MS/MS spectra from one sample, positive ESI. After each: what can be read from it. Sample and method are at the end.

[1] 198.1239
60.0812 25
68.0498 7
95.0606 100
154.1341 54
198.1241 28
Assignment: Ion formula C9H16N3O2+; adduct and structure open. (p = 1.00). RT = 72 s

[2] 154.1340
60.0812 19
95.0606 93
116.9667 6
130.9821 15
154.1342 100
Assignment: Main product ions: 95.0606 C5H7N2+, 60.0812 C3H10N+. Ion formula C8H16N3+; adduct and structure open. May be an in-source fragment. (p = 1.00). RT = 73 s

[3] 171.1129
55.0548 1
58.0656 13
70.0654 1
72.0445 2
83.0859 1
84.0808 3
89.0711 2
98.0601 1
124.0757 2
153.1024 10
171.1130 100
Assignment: Ion formula C8H15N2O2+; adduct and structure open. (p = 1.00). RT = 75 s

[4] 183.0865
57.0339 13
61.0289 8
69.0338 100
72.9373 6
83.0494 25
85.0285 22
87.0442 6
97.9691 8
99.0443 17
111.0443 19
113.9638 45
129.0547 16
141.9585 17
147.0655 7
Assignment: Formula C6H14O6, ion [M+H]+. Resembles Mannitol (C(O)(C(O)CO)C(O)C(O)CO) but not peak for peak; possibly an isomer. RT = 83 s

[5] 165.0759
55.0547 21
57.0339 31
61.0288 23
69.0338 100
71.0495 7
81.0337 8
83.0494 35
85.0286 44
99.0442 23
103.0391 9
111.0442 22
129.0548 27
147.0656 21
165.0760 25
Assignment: Main product ions: 129.0548 C6H9O3+, 99.0442 C5H7O2+, 85.0286 C4H5O2+, 83.0494 C5H7O+, 69.0338 C4H5O+, 57.0339 C3H5O+. Ion formula C6H13O5+; adduct and structure open. (p = 1.00). RT = 83 s

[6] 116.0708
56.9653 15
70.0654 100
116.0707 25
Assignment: Proline, O=C(O)C1CCCN1; C5H9NO2, [M+H]+. No standard was run. Class: Carboxylic acids and derivatives. (p = 0.92). RT = 88 s.
Ranked candidates for C5H9NO2 [M+H]+: Proline, O=C(O)C1CCCN1 (0.92); other (0.08)

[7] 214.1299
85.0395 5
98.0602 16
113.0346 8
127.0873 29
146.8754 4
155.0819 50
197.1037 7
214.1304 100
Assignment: C8H16N5O2+; most likely C8H15N5O2 as [M+H]+. No structure assigned. (p = 0.99). RT = 89 s.
Ranked candidates for C8H15N5O2 [M+H]+: 2-[3-[(2S)-3,6-dioxopiperazin-2-yl]propyl]guanidine, NC(N)=NCCCC1NC(=O)CNC1=O (0.46); other (0.54)

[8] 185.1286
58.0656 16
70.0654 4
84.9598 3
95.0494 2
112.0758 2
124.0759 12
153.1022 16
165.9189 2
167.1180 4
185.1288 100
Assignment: Main product ions: 167.1180 C9H15N2O+, 153.1022 C8H13N2O+, 124.0759 C7H10NO+, 112.0758 C6H10NO+, 70.0654 C4H8N+, 58.0656 C3H8N+. Ion formula C9H17N2O2+; adduct and structure open. (p = 1.00). RT = 90 s

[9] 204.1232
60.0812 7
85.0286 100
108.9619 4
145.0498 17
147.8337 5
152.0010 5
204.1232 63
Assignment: Ion formula C9H18NO4+; adduct and structure open. (p = 1.00). RT = 91 s

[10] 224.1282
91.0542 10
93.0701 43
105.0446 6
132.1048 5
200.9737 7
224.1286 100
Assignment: Fragment formulas: 93.0701 C7H9+, 91.0542 C7H7+. Ion formula C12H18NO3+; adduct and structure open. (p = 0.91). RT = 132 s

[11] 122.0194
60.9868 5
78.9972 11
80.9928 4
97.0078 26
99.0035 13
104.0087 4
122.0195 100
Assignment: Not annotated. RT = 185 s

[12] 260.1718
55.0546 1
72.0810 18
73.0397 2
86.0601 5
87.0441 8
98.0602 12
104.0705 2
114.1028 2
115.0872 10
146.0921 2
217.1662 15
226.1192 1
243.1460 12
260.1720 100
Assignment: Peaks explained: 243.1460 C10H19N4O3+, 217.1662 C9H21N4O2+, 98.0602 C5H8NO+, 72.0810 C4H10N+. C10H22N5O3+; most likely C10H21N5O3 as [M+H]+. No structure assigned. (p = 0.99). RT = 203 s

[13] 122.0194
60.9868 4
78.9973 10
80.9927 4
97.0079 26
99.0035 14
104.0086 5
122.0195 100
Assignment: Not annotated. RT = 210 s

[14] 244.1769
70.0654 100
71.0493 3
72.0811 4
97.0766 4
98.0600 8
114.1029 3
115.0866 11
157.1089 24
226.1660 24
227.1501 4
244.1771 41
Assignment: Fragments: 226.1660 C10H20N5O+, 157.1089 C6H13N4O+, 115.0866 C5H11N2O+, 98.0600 C5H8NO+, 72.0811 C4H10N+, 70.0654 C4H8N+. C10H22N5O2+; most likely C10H21N5O2 as [M+H]+. No structure assigned. (p = 0.71). RT = 241 s

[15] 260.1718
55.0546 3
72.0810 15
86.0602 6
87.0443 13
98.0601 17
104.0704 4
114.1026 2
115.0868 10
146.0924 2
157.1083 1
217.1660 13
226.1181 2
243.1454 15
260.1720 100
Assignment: Assigned ions: 243.1454 C10H19N4O3+, 98.0601 C5H8NO+. C10H22N5O3+; most likely C10H21N5O3 as [M+H]+. No structure assigned. (p = 0.99). RT = 256 s

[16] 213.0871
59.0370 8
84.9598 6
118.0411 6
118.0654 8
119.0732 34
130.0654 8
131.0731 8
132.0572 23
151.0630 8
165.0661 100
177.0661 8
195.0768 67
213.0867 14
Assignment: [M+H]+ of C9H12N2O4; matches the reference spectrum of C(O)C(N)C(O)c1ccc([N+](=O)[O-])cc1. RT = 276 s

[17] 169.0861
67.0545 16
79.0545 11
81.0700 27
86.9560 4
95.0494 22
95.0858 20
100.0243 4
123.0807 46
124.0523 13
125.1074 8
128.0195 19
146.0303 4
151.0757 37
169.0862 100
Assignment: C9H13O3+; most likely C9H12O3 as [M+H]+. No structure assigned. (p = 0.91). RT = 320 s.
Ranked candidates for C9H12O3 [M+H]+: Cc1oc(=O)ccc1CC(C)O (in silico) (0.07); Cc1ccc(CCCO)oc1=O (in silico) (0.04); 4-(3-hydroxypropyl)-6-methylpyran-2-one, Cc1cc(CCCO)cc(=O)o1 (0.03); other (0.86)

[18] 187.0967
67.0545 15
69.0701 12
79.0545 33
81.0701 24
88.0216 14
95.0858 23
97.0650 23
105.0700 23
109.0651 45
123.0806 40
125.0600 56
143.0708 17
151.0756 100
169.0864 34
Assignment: Fragments: 151.0756 C9H11O2+, 125.0600 C7H9O2+, 109.0651 C7H9O+. Ion formula C9H15O4+; adduct and structure open. (p = 1.00). RT = 337 s

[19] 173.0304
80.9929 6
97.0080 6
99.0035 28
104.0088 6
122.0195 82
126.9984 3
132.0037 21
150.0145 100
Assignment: Not annotated. RT = 339 s

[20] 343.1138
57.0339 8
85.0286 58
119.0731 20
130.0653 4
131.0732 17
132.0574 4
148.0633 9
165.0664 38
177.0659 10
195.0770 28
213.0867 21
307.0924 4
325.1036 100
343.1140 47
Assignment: Assigned ions: 325.1036 C14H17N2O7+, 165.0664 C8H9N2O2+, 85.0286 C4H5O2+. C14H19N2O8+; most likely C14H18N2O8 as [M+H]+. No structure assigned. (p = 0.87). RT = 394 s

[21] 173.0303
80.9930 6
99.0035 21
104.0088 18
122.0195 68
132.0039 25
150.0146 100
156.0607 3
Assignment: Unassigned. RT = 398 s

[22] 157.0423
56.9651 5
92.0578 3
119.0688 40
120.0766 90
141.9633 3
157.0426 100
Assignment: No annotation. RT = 404 s

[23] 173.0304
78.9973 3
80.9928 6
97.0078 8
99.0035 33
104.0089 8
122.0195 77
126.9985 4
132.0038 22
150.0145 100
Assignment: No annotation. RT = 548 s

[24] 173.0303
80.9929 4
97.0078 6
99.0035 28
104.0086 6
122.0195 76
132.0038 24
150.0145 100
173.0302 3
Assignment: No annotation. RT = 674 s

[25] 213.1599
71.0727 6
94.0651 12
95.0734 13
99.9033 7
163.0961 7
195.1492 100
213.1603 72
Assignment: Main product ions: 195.1492 C11H19N2O+, 94.0651 C6H8N+. Ion formula C11H21N2O2+; adduct and structure open. (p = 0.94). RT = 707 s

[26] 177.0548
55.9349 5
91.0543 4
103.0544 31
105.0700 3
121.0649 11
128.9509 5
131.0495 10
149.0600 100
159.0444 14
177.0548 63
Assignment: Fragments: 149.0600 C9H9O2+, 103.0544 C8H7+. Ion formula C10H9O3+; adduct and structure open. (p = 1.00). RT = 841 s

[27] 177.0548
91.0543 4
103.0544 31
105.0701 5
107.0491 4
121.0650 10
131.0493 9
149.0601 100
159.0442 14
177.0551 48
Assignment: Ion formula C10H9O3+; adduct and structure open. (p = 1.00). RT = 869 s

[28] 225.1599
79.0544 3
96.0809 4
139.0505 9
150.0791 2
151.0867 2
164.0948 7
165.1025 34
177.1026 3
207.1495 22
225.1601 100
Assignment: Main product ions: 207.1495 C12H19N2O+, 165.1025 C9H13N2O+, 139.0505 C6H7N2O2+. Ion formula C12H21N2O2+; adduct and structure open. Class: Diazines. (p = 1.00). RT = 940 s

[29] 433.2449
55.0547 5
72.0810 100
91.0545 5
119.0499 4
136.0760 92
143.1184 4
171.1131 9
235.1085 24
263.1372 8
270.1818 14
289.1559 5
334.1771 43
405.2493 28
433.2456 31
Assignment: C22H33N4O5+; most likely C22H32N4O5 as [M+H]+. No structure assigned. (p = 0.93). RT = 972 s.
Ranked candidates for C22H32N4O5 [M+H]+: CC1NC(=O)C(Cc2ccc(O)cc2)NC(=O)C(C(C)C)NC(=O)C(C(C)C)NC1=O (in silico) (0.09); CC1NC(=O)C(C(C)C)NC(=O)C(C(C)C)NC(=O)C(Cc2ccc(O)cc2)NC1=O (in silico) (0.08); other (0.83)

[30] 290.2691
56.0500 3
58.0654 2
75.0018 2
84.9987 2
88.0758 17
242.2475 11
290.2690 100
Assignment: Ion formula C16H36NO3+; adduct and structure open. (p = 0.99). RT = 983 s.
Ranked candidates for C16H35NO3 [M+H]+: N,N-bis(2-hydroxyethyl)dodecan-1-amine oxide, CCCCCCCCCCCC[N+]([O-])(CCO)CCO (0.52); other (0.48)

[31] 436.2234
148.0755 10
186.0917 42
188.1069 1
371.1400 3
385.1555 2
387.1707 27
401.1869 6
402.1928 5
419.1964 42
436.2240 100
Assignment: Ion formula probably C25H30N3O4+. (p = 0.87). RT = 997 s

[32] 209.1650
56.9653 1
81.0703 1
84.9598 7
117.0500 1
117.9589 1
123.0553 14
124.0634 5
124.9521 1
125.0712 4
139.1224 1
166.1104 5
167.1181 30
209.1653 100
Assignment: C12H21N2O+; most likely C12H20N2O as [M+H]+. No structure assigned. (p = 0.93). RT = 999 s.
Ranked candidates for C12H20N2O [M+H]+: Deoxyaspergillic acid, CCC(C)c1cnc(CC(C)C)c(=O)[nH]1 (0.32); Flavacol, CC(C)Cc1cnc(CC(C)C)c(=O)[nH]1 (0.19); 3,6-Di-sec-butyl-2(1H)-pyrazinone, CCC(C)c1cnc(C(C)CC)c(=O)[nH]1 (0.05); other (0.44)

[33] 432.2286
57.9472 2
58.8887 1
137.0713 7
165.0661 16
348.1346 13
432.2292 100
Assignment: Main product ions: 348.1346 C20H18N3O3+, 165.0661 C8H9N2O2+. Ion formula C26H30N3O3+; adduct and structure open. (p = 0.98). RT = 1005 s

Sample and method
Source: Camellia sinensis
MS platform: Thermo Q-Exactive Focus
Preparation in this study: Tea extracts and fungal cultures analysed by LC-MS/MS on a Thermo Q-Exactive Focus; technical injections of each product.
Material: dark tea leaves
Dataset: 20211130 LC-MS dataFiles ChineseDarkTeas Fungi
Tags: Chinese dark teas, fungi
Accession: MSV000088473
